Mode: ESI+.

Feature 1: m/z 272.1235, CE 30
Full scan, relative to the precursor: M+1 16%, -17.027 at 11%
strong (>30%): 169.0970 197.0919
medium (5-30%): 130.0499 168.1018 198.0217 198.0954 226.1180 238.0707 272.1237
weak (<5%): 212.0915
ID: Level 4: C11H18N3O5+. RT 498 s.
Assigned peaks: 272.1237: C11H18N3O5+ precursor | 226.1180: C10H16N3O3+ (CH2O2 lost) | 212.0915: C10H14NO4+ (CH4N2O lost) | 197.0919: C9H13N2O3+ (C2H5NO2 lost) | 169.0970: C8H13N2O2+ | 168.1018: C9H14NO2+ | 130.0499: C5H8NO3+

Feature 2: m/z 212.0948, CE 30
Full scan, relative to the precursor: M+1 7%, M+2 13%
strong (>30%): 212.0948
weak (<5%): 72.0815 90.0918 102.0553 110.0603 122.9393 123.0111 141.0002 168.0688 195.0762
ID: Composition C7H18NO4S+; not identified further. Confidence 0.99. RT 501 s.
Assigned peaks: 212.0948: C7H18NO4S+ precursor | 168.0688: C5H14NO3S+ (C2H4O lost) | 123.0111: C3H7O3S+ (C4H11NO lost) | 110.0603: C6H8NO+ | 102.0553: C4H8NO2+ | 90.0918: C4H12NO+ | 72.0815: C4H10N+

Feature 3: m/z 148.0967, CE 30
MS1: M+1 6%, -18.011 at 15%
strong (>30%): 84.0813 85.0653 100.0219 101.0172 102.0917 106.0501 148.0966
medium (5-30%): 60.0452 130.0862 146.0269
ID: Composition C6H14NO3+; not identified further. Confidence 1.00. RT 502 s.
Assigned peaks: 148.0966: C6H14NO3+ precursor | 130.0862: C6H12NO2+ (H2O lost) | 106.0501: C3H8NO3+ (C3H6 lost) | 102.0917: C5H12NO+ (CH2O2 lost) | 85.0653: C5H9O+ (CH5NO2 lost) | 84.0813: C5H10N+ (CH2O2 + H2O lost) | 60.0452: C2H6NO+ (C4H8O2 lost)

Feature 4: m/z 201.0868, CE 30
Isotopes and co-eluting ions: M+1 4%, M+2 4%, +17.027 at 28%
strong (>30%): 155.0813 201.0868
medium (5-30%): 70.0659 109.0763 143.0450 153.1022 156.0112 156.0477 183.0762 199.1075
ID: Composition C8H13N2O4+; not identified further. Confidence 1.00. RT 503 s.
Assigned peaks: 201.0868: C8H13N2O4+ precursor | 183.0762: C8H11N2O3+ (H2O lost) | 155.0813: C7H11N2O2+ (CH2O2 lost) | 143.0450: C5H7N2O3+ (C3H6O lost) | 109.0763: C6H9N2+ (C2H4O4 lost) | 70.0659: C4H8N+

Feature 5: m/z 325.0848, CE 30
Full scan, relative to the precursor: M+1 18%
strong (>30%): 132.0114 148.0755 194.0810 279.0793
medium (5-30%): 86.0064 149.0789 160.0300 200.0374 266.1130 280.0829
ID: Ion C14H17N2O5S+, likely [M+H]+ of C14H16N2O5S; structure open. Confidence 0.71. RT 504 s.
Chance of each structure for C14H16N2O5S [M+H]+: O=C(O)C1CSC(CNC(Cc2ccc(O)cc2)C(=O)O)=N1 (in silico) 15% | something else 85%
Assigned peaks: 279.0793: C13H15N2O3S+ (CH2O2 lost) | 200.0374: C8H10NO3S+ | 194.0810: C10H12NO3+ | 148.0755: C9H10NO+ | 132.0114: C4H6NO2S+ | 86.0064: C3H4NS+

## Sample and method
Species: Mus musculus gut microbiota
Acquired on: Thermo Q Exactive Orbitrap
Study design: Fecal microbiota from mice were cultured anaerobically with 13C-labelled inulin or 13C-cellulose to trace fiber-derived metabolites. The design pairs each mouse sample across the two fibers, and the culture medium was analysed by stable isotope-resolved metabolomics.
Material: culture medium of fecal microbiota
Time: 24 h
Method: HILIC positive mode
Dose: 4 g/L
Treatment: 13C-cellulose
Study: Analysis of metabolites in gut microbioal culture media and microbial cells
